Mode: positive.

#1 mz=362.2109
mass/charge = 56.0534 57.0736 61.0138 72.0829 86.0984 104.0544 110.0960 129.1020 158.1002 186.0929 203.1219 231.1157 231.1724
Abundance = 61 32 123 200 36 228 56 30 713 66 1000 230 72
ion = - - - - - - [C7H12N+] - [C8H16NS+] [C12H12NO+] [C9H19N2OS+] [C10H19N2O2S+] [C11H23N2O3+]
Identity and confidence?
Ion C16H32N3O4S+, likely [M+H]+ of C16H31N3O4S; structure open. Confidence 0.99. It comes off at 11.0 min.

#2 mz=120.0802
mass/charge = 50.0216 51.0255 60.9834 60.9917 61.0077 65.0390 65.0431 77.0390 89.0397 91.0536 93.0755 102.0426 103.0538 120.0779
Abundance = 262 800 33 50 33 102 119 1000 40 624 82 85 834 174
ion = - - - - - [C5H5+] - [C6H5+] - [C7H7+] - - [C8H7+] -
What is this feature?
Ion formula C8H10N+; adduct and structure open. Class: Benzene and substituted derivatives. Confidence 1.00. It comes off at 11.0 min.

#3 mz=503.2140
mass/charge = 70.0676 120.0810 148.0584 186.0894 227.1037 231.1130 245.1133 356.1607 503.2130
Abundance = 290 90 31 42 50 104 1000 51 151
ion = - [C8H10N+] - - [C10H15N2O4+] [C13H15N2O2+] [C10H17N2O5+] [C19H22N3O4+] [C24H31N4O8+ precursor]
What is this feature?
Ion C24H31N4O8+, likely [M+H]+ of C24H30N4O8; structure open. Confidence 0.98. It comes off at 10.8 min.
Possible structures for C24H30N4O8 [M+H]+ (probability): O=C(O)CCC(NC(=O)C1CCCN1C(=O)C(Cc1ccccc1)NC(=O)C1CCC(=O)N1)C(=O)O (in silico) 0.11; COC(=O)C(CC(=O)O)NC(=O)C1CCCN1C(=O)C(Cc1ccccc1)NC(=O)C1CCC(=O)N1 (in silico) 0.04; not listed 0.85

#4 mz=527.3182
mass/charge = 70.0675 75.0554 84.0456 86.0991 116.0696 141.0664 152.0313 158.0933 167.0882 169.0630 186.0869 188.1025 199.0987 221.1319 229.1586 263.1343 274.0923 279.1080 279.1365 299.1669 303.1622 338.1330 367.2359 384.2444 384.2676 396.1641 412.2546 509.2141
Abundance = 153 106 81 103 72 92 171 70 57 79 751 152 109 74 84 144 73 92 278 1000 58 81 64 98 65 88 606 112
ion = - [C2H7N2O+] [C4H6NO+] - - [C6H9N2O2+] - [C6H12N3O2+] - - [C7H12N3O3+] [C7H14N3O3+] [C11H11N4+] [C17H17+] [C16H21O+] [C9H19N4O5+] - [C12H15N4O4+] - [C8H23N6O6+] [C7H23N6O7+] - [C18H31N4O4+] [C14H34N5O7+] [C23H34N3O2+] - [C19H34N5O5+] -
Which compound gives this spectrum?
Ion C24H43N6O7+, likely [M+H]+ of C24H42N6O7; structure open. Confidence 0.94. It comes off at 11.3 min.

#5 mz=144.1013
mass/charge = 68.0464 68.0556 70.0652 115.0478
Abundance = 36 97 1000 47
ion = - - [C4H8N+] -
Annotation?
Ion formula C7H14NO2+; adduct and structure open. Confidence 0.97. It comes off at 11.0 min.

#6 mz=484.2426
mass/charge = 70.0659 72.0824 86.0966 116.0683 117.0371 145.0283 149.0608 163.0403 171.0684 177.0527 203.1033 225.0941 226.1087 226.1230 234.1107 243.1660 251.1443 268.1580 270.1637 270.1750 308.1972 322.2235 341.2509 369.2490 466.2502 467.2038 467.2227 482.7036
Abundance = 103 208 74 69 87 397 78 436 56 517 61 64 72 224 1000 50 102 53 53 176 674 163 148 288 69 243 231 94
ion = [C4H8N+] - [C5H12N+] - - [C9H5O2+] [C9H9O2+] [C9H7O3+] - [C8H7N3O2+•] [C8H15N2O4+] - [C11H16NO4+] [C15H16NO+] - - [C18H19O+] - - [C17H22N2O+•] [C16H26N3O3+] - [C23H33O2+] - - - - -
Identity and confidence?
Ion formula C26H34N3O6+; adduct and structure open. Confidence 0.99. It comes off at 11.3 min.

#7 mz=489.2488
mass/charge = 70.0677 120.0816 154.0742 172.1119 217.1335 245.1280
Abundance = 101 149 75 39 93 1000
ion = - [C8H10N+] - - [C13H17N2O+] [C14H17N2O2+]
What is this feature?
Ion formula C28H33N4O4+; adduct and structure open. Confidence 1.00. It comes off at 10.9 min.

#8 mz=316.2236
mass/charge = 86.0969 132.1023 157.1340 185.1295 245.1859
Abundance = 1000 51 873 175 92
ion = [C5H12N+] [C6H14NO2+] [C8H17N2O+] [C9H17N2O2+] [C12H25N2O3+]
What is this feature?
Ion C15H30N3O4+, likely [M+H]+ of C15H29N3O4; structure open. Confidence 0.99. It comes off at 10.9 min.
Possible structures for C15H29N3O4 [M+H]+ (probability): Ala-Ile-Ile, CCC(C)C(NC(=O)C(NC(=O)C(C)N)C(C)CC)C(=O)O 0.08; Ala-Ile-Leu, CCC(C)C(NC(=O)C(C)N)C(=O)NC(CC(C)C)C(=O)O 0.06; Ala-Leu-Ile, CCC(C)C(NC(=O)C(CC(C)C)NC(=O)C(C)N)C(=O)O 0.05; Ala-Leu-Leu, CC(C)CC(NC(=O)C(CC(C)C)NC(=O)C(C)N)C(=O)O 0.03; not listed 0.78

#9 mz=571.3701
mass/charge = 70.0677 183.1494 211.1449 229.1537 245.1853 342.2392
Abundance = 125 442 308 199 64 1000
ion = - [C10H19N2O+] [C11H19N2O2+] [C11H21N2O3+] [C12H25N2O3+] [C17H32N3O4+]
Identity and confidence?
Ion C28H51N4O8+, likely [M+H]+ of C28H50N4O8; structure open. Confidence 0.96. It comes off at 10.8 min.

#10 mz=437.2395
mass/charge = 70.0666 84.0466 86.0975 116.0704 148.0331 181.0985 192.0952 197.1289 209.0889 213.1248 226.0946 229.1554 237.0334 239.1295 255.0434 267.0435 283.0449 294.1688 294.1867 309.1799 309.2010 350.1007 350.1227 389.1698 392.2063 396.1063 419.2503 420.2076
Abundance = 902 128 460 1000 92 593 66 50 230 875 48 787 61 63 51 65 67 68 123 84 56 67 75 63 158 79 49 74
ion = - - [C5H12N+] [C5H10NO2+] - [C9H13N2O2+] - [C10H17N2O2+] [C5H13N4O5+] [C10H17N2O3+] - [C11H21N2O3+] - - - - - - [C20H24NO+] - [C13H29N2O6+] - - - - - - -
What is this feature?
Ion C21H33N4O6+, likely [M+H]+ of C21H32N4O6; structure open. Class: Polypeptides. Confidence 0.96. It comes off at 11.1 min.

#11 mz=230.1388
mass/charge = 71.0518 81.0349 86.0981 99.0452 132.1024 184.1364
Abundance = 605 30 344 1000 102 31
ion = - - - [C5H7O2+] [C6H14NO2+] -
What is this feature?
Ion formula C11H20NO4+; adduct and structure open. Another ion of the same compound would help confirm this. Confidence 0.95. It comes off at 10.8 min.

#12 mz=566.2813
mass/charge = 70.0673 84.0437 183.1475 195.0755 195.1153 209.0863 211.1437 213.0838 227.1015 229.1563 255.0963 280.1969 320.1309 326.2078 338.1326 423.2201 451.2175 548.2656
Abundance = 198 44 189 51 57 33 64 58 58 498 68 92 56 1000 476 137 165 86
ion = - [C4H6NO+] - - - - [C11H19N2O2+] [C4H13N4O6+] - [C11H21N2O3+] - [C10H26N5O4+] - [C16H28N3O4+] [C10H20N5O8+] - [C21H31N4O7+] -
Annotation?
Ion C26H40N5O9+, likely [M+H]+ of C26H39N5O9; structure open. Class: Polypeptides. Confidence 0.90. It comes off at 10.9 min.

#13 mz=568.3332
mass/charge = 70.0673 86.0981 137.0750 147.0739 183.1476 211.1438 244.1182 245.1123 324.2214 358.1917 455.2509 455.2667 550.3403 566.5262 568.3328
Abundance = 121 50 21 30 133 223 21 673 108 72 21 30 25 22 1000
ion = - - - - - [C11H19N2O2+] - - [C21H28N2O+•] [C11H28N5O8+] - - - - [C27H46N5O8+ precursor]
Best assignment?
Ion C27H46N5O8+, likely [M+H]+ of C27H45N5O8; structure open. Confidence 0.94. It comes off at 10.9 min.

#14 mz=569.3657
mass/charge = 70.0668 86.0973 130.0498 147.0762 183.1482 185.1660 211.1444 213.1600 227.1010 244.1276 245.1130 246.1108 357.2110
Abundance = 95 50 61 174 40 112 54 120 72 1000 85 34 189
ion = - [C5H12N+] [C5H8NO3+] [C5H11N2O3+] - [C10H21N2O+] [C11H19N2O2+] [C11H21N2O2+] - [C5H18N5O6+] [C10H17N2O5+] - [C11H29N6O7+]
Annotation?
Ion C27H49N6O7+, likely [M+H]+ of C27H48N6O7; structure open. Class: Polypeptides. Confidence 0.98. It comes off at 11.3 min.

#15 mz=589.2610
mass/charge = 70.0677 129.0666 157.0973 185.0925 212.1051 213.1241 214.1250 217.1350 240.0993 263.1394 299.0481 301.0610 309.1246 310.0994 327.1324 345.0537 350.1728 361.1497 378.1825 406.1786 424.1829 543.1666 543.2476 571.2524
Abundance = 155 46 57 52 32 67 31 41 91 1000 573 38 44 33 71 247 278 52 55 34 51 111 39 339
ion = - [C5H9N2O2+] [C7H13N2O2+] [C8H13N2O3+] - [C10H17N2O3+] - [C13H17N2O+] [C10H14N3O4+] [C14H19N2O3+] - - [C18H17N2O3+] - - [C10H11N5O9+•] [C17H24N3O5+] - [C22H24N3O3+] - [C18H26N5O7+] - - [C27H35N6O8+]
Identity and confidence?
Ion C27H37N6O9+, likely [M+H]+ of C27H36N6O9; structure open. Class: Polypeptides. Confidence 0.99. It comes off at 10.8 min.
Possible structures for C27H36N6O9 [M+H]+ (probability): NC(=O)CCC(NC(=O)C1CCC(=O)N1)C(=O)NC(CO)C(=O)N1CCCC1C(=O)NC(Cc1ccccc1)C(=O)O (in silico) 0.10; not listed 0.90

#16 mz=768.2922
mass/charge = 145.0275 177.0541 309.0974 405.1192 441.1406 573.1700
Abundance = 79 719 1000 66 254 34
ion = - [C10H9O3+] [C15H17O7+] [C20H21O9+] [C20H25O11+] -
Which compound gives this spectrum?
Ion C32H50NO20+, likely [M+NH4]+ of C32H46O20; structure open. Class: Cinnamic acids and derivatives. Confidence 0.96. It comes off at 11.2 min.

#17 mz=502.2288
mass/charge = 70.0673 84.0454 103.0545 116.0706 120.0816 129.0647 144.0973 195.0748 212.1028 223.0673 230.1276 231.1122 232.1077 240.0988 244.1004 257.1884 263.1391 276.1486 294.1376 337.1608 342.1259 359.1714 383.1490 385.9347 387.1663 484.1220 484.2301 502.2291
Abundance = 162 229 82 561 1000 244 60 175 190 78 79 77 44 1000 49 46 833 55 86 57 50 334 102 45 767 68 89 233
ion = - [C4H6NO+] [C8H7+] [C5H10NO2+] [C8H10N+] - - - [C9H14N3O3+] [C5H11N4O6+] - - [C12H14N3O2+] [C10H14N3O4+] - [C13H25N2O3+] [C14H19N2O3+] [C18H18N3+] - - [C21H16N3O2+] [C18H23N4O4+] - - [C19H23N4O5+] - - [C24H32N5O7+ precursor]
Which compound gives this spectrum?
Ion C24H32N5O7+, likely [M+H]+ of C24H31N5O7; structure open. Confidence 0.98. It comes off at 11.1 min.
Possible structures for C24H31N5O7 [M+H]+ (probability): NC(=O)CCC(NC(=O)C1CCC(=O)N1)C(=O)NC(Cc1ccccc1)C(=O)N1CCCC1C(=O)O (in silico) 0.17; not listed 0.83

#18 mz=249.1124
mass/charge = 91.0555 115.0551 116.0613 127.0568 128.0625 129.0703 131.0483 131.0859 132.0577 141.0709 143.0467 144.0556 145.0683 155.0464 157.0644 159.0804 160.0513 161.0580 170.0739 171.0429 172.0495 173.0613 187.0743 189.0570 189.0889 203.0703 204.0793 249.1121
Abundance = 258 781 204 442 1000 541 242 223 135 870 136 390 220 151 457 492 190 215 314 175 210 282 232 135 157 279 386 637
ion = [C7H7+] [C9H7+] - - [C10H8+•] [C10H9+] - [C10H11+] [C9H8O+•] [C11H9+] - - - - [C11H9O+] [C11H11O+] [C10H8O2+•] - [C12H10O+•] - - [C11H9O2+] - - - [C12H11O3+] [C12H12O3+•] [C14H17O4+ precursor]
What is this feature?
Ion formula C14H17O4+; adduct and structure open. Confidence 1.00. It comes off at 11.3 min.

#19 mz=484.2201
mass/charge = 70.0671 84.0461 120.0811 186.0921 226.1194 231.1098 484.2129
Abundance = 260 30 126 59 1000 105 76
ion = - - [C8H10N+] [C12H12NO+] [C10H16N3O3+] [C8H15N4O4+] -
What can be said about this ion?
Ion formula C24H30N5O6+; adduct and structure open. Another ion of the same compound would help confirm this. Confidence 0.91. It comes off at 11.1 min.

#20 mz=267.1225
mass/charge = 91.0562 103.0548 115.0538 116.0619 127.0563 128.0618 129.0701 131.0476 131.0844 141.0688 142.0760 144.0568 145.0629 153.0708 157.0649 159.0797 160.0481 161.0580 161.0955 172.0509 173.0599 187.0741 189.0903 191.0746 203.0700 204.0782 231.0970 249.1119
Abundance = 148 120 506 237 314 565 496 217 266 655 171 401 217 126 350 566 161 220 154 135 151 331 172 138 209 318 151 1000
ion = - [C8H7+] [C9H7+] [C9H8+•] - [C10H8+•] [C10H9+] - - - - [C10H8O+•] - [C12H9+] [C11H9O+] - - - [C11H13O+] - [C11H9O2+] - [C12H13O2+] - [C12H11O3+] [C12H12O3+•] - [C14H17O4+]
Annotation?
Ion C14H19O5+, likely [M+H]+ of C14H18O5; structure open. Confidence 0.94. It comes off at 11.3 min.

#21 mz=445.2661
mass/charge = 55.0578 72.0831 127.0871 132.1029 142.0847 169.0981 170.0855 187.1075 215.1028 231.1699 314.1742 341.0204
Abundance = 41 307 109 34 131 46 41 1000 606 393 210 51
ion = - - [C6H11N2O+] - - [C8H13N2O2+] - [C8H15N2O3+] [C9H15N2O4+] [C11H23N2O3+] - -
What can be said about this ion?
Ion C20H37N4O7+, likely [M+H]+ of C20H36N4O7; structure open. Class: Polypeptides. Confidence 0.98. It comes off at 10.9 min.

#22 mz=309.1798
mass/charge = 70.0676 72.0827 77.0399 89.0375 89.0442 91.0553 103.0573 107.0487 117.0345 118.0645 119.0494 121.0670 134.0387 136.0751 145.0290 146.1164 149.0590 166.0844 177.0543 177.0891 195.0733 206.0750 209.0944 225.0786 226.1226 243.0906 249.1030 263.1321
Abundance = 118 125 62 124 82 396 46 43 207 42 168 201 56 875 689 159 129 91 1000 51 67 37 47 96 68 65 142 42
ion = - - [C6H5+] - - [C7H7+] - [C7H7O+] [C8H5O+] [C8H8N+] [C8H7O+] - - [C8H10NO+] [C9H5O2+] - - - [C10H9O3+] - - - - - [C15H16NO+] - - -
Best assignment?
Ion formula C16H25N2O4+; adduct and structure open. May be an in-source fragment. Confidence 0.96. It comes off at 11.0 min.

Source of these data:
Source given for the study: vinegar
Mass spectrometer: Agilent 5977B,  TripleTOF5600
Material: commercial vinegar
Study: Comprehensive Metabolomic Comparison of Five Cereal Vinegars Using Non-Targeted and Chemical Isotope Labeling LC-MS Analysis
Tags: GC-MS, LC-MS
